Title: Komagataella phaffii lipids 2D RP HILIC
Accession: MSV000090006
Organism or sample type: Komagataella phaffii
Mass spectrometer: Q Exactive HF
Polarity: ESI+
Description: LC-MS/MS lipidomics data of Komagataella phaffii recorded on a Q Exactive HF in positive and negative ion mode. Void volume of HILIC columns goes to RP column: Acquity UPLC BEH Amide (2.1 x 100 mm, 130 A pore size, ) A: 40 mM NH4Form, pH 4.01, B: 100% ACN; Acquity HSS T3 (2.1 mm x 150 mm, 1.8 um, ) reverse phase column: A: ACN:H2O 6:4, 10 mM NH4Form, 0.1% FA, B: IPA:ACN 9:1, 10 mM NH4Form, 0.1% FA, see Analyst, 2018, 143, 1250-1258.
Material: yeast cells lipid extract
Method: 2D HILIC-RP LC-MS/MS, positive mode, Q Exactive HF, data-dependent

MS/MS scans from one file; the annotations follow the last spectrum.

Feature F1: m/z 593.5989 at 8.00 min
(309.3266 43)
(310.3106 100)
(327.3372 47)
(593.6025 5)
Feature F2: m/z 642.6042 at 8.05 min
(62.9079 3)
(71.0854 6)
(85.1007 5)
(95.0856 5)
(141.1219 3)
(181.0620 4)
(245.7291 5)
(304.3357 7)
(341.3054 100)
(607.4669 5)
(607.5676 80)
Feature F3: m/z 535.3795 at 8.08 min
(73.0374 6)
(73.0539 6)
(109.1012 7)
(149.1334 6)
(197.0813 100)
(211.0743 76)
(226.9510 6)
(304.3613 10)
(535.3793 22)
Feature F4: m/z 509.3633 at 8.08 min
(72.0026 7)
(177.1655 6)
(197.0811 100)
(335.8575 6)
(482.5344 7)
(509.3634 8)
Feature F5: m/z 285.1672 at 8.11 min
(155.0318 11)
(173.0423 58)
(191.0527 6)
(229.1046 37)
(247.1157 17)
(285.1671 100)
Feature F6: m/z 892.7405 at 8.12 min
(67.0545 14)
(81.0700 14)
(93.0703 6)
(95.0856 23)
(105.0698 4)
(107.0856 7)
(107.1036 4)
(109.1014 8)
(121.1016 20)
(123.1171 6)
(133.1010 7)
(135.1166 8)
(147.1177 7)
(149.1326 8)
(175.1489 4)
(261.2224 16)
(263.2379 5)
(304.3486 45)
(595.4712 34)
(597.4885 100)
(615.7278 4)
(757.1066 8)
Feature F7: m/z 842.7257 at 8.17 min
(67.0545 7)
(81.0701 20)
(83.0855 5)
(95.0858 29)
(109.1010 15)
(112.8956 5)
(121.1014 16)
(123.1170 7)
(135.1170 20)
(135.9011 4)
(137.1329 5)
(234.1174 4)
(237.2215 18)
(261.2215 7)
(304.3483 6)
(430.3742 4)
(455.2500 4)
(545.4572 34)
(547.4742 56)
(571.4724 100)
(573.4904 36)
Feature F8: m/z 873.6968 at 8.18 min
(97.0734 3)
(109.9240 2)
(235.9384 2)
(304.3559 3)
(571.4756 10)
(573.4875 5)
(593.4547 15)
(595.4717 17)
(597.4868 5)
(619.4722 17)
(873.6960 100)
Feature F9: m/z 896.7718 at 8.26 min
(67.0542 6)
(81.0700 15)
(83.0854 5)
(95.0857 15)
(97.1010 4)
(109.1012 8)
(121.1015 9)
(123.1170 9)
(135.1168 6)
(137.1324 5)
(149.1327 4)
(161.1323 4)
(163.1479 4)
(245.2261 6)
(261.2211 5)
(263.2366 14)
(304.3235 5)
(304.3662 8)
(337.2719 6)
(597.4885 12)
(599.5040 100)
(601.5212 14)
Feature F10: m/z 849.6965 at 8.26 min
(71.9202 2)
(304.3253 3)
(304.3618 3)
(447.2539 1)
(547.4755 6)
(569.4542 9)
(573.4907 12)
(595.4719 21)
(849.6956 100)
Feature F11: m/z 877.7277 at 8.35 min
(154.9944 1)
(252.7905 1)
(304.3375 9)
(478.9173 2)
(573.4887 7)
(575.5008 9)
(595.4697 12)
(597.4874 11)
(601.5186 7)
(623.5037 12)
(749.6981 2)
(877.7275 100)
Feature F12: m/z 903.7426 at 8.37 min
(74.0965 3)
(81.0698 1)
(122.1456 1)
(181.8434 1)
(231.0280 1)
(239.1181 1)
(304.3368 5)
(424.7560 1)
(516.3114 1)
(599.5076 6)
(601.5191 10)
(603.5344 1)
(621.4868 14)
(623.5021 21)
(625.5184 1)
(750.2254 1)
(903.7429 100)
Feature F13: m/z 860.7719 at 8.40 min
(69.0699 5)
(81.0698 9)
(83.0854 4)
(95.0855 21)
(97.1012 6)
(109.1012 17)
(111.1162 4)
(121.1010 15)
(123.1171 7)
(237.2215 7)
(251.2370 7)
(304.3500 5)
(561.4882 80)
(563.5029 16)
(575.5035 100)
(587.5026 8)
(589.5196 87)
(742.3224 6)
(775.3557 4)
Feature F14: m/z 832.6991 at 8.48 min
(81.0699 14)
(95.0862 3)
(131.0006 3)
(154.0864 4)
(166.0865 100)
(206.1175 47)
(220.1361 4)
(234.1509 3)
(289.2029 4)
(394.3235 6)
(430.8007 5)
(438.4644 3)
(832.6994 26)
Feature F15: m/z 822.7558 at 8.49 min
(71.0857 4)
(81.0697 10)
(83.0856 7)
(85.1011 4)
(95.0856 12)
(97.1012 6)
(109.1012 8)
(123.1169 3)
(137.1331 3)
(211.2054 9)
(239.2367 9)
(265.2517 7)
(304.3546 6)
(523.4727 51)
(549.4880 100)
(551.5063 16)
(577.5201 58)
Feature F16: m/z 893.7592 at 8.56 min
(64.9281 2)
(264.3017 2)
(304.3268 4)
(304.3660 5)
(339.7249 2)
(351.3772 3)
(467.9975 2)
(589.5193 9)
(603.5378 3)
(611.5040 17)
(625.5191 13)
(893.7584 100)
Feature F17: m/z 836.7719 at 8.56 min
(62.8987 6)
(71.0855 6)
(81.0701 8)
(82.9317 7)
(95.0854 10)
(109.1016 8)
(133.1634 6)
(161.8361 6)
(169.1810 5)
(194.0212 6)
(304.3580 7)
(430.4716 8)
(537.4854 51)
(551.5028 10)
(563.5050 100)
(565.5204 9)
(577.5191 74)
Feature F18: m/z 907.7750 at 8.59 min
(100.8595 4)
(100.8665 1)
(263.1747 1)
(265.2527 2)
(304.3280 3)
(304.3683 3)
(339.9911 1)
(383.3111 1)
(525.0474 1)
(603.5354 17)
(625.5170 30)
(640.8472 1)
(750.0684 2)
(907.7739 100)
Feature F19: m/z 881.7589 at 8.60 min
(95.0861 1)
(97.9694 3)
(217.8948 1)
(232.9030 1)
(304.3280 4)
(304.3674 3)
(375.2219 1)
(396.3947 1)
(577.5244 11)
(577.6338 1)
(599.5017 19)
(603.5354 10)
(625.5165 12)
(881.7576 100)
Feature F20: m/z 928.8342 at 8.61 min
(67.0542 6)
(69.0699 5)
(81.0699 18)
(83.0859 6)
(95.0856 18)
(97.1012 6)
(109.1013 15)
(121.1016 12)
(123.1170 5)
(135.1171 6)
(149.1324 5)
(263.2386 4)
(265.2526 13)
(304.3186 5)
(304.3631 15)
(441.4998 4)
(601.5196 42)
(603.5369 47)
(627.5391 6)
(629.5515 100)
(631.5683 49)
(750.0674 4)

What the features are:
F1 (593.5989): The ion is C38H77N2O2+. Likely class: Fatty Acyls.
Peak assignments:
m/z 593.6025 C38H77N2O2+ (precursor)
m/z 327.3372 C20H43N2O+
m/z 310.3106 C20H40NO+
m/z 309.3266 C20H41N2+
F2 (642.6042): Level 3: DG 18:0_18:0 | C39H76O5 | [M+NH4]+. The spectrum gives chain length, not branching or attachment site.
Peak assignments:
m/z 607.5676 C39H75O4+ (H2O + NH3 lost)
m/z 341.3054 C21H41O3+
m/z 95.0856 C7H11+
m/z 85.1007 C6H13+
m/z 71.0854 C5H11+
F3 (535.3795): Unassigned.
F4 (509.3633): Unknown.
F5 (285.1672): Not annotated.
F6 (892.7405): triacylglycerol; TG 54:8; C57H94O6; [M+NH4]+. Sum composition; the individual chains are not resolved.
Peak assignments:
m/z 597.4885 C39H65O4+
m/z 595.4712 C39H63O4+
m/z 263.2379 C18H31O+
m/z 261.2224 C18H29O+
m/z 175.1489 C13H19+
m/z 149.1326 C11H17+
m/z 147.1177 C11H15+
m/z 135.1166 C10H15+
m/z 133.1010 C10H13+
m/z 123.1171 C9H15+
m/z 121.1016 C9H13+
m/z 109.1014 C8H13+
m/z 107.0856 C8H11+
m/z 95.0856 C7H11+
m/z 93.0703 C7H9+
m/z 81.0700 C6H9+
m/z 67.0545 C5H7+
F7 (842.7257): [M+NH4]+ of TG 50:5, C53H92O6 (rule-based lipid annotation).
Peak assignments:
m/z 573.4904 C37H65O4+
m/z 571.4724 C37H63O4+
m/z 547.4742 C35H63O4+
m/z 545.4572 C35H61O4+
m/z 261.2215 C18H29O+
m/z 237.2215 C16H29O+
m/z 137.1329 C10H17+
m/z 135.1170 C10H15+
m/z 123.1170 C9H15+
m/z 121.1014 C9H13+
m/z 109.1010 C8H13+
m/z 95.0858 C7H11+
m/z 83.0855 C6H11+
m/z 81.0701 C6H9+
m/z 67.0545 C5H7+
F8 (873.6968): C55H94NaO6+; most likely C55H94O6 as [M+Na]+. No structure assigned. Likely class: Glycerolipids. Confidence 0.92.
F9 (896.7718): Level 3: TG 54:6 | C57H98O6 | [M+NH4]+. Only the total of carbons and double bonds is known.
Peak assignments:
m/z 601.5212 C39H69O4+
m/z 599.5040 C39H67O4+
m/z 597.4885 C39H65O4+
m/z 263.2366 C18H31O+
m/z 261.2211 C18H29O+
m/z 245.2261 C18H29+
m/z 163.1479 C12H19+
m/z 161.1323 C12H17+
m/z 149.1327 C11H17+
m/z 137.1324 C10H17+
m/z 135.1168 C10H15+
m/z 123.1170 C9H15+
m/z 121.1015 C9H13+
m/z 109.1012 C8H13+
m/z 97.1010 C7H13+
m/z 95.0857 C7H11+
m/z 83.0854 C6H11+
m/z 81.0700 C6H9+
m/z 67.0542 C5H7+
F10 (849.6965): Tentative composition C53H94NaO6+.
Peak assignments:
m/z 849.6956 C53H94NaO6+ (precursor)
m/z 573.4907 C37H65O4+
m/z 569.4542 C35H62NaO4+
F11 (877.7277): C55H98NaO6+; most likely C55H98O6 as [M+Na]+. No structure assigned. Likely class: Glycerolipids. Confidence 0.91.
Peak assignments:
m/z 877.7275 C55H98NaO6+ (precursor)
m/z 595.4697 C37H64NaO4+
m/z 575.5008 C35H68NaO4+
m/z 573.4887 C37H65O4+
m/z 154.9944 C4H4NaO5+
F12 (903.7426): C57H100NaO6+; most likely C57H100O6 as [M+Na]+. No structure assigned. Likely class: Glycerolipids. Confidence 0.92.
Peak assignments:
m/z 903.7429 C57H100NaO6+ (precursor)
m/z 81.0698 C6H9+
F13 (860.7719): Level 3: TG 51:3 | C54H98O6 | [M+NH4]+. Sum composition; the individual chains are not resolved.
Peak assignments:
m/z 589.5196 C38H69O4+
m/z 587.5026 C38H67O4+
m/z 575.5035 C37H67O4+
m/z 563.5029 C36H67O4+
m/z 561.4882 C36H65O4+
m/z 251.2370 C17H31O+
m/z 237.2215 C16H29O+
m/z 123.1171 C9H15+
m/z 121.1010 C9H13+
m/z 111.1162 C8H15+
m/z 109.1012 C8H13+
m/z 97.1012 C7H13+
m/z 95.0855 C7H11+
m/z 83.0854 C6H11+
m/z 81.0698 C6H9+
m/z 69.0699 C5H9+
F14 (832.6991): Not annotated.
F15 (822.7558): Level 3: TG 48:1 | C51H96O6 | [M+NH4]+. Only the total of carbons and double bonds is known.
Peak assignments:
m/z 577.5201 C37H69O4+
m/z 549.4880 C35H65O4+
m/z 523.4727 C33H63O4+
m/z 265.2517 C18H33O+
m/z 239.2367 C16H31O+
m/z 211.2054 C14H27O+
m/z 109.1012 C8H13+
m/z 97.1012 C7H13+
m/z 95.0856 C7H11+
m/z 83.0856 C6H11+
m/z 81.0697 C6H9+
F16 (893.7592): Not annotated.
F17 (836.7719): Level 3: TG 49:1 | C52H98O6 | [M+NH4]+. Sum composition; the individual chains are not resolved.
Peak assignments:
m/z 577.5191 C37H69O4+
m/z 565.5204 C36H69O4+
m/z 563.5050 C36H67O4+
m/z 551.5028 C35H67O4+
m/z 109.1016 C8H13+
m/z 95.0854 C7H11+
m/z 81.0701 C6H9+
m/z 71.0855 C5H11+
F18 (907.7750): C57H104NaO6+; most likely C57H104O6 as [M+Na]+. No structure assigned. Likely class: Glycerolipids.
Peak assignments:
m/z 907.7739 C57H104NaO6+ (precursor)
m/z 265.2527 C18H33O+
F19 (881.7589): C55H102NaO6+; most likely C55H102O6 as [M+Na]+. No structure assigned. Confidence 0.95.
Peak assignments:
m/z 881.7576 C55H102NaO6+ (precursor)
m/z 625.5165 C39H70NaO4+
m/z 95.0861 C7H11+
F20 (928.8342): [M+NH4]+ of TG 56:4, C59H106O6 (rule-based lipid annotation).
Peak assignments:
m/z 631.5683 C41H75O4+
m/z 629.5515 C41H73O4+
m/z 603.5369 C39H71O4+
m/z 601.5196 C39H69O4+
m/z 265.2526 C18H33O+
m/z 149.1324 C11H17+
m/z 135.1171 C10H15+
m/z 123.1170 C9H15+
m/z 121.1016 C9H13+
m/z 109.1013 C8H13+
m/z 97.1012 C7H13+
m/z 95.0856 C7H11+
m/z 83.0859 C6H11+
m/z 81.0699 C6H9+
m/z 69.0699 C5H9+
m/z 67.0542 C5H7+
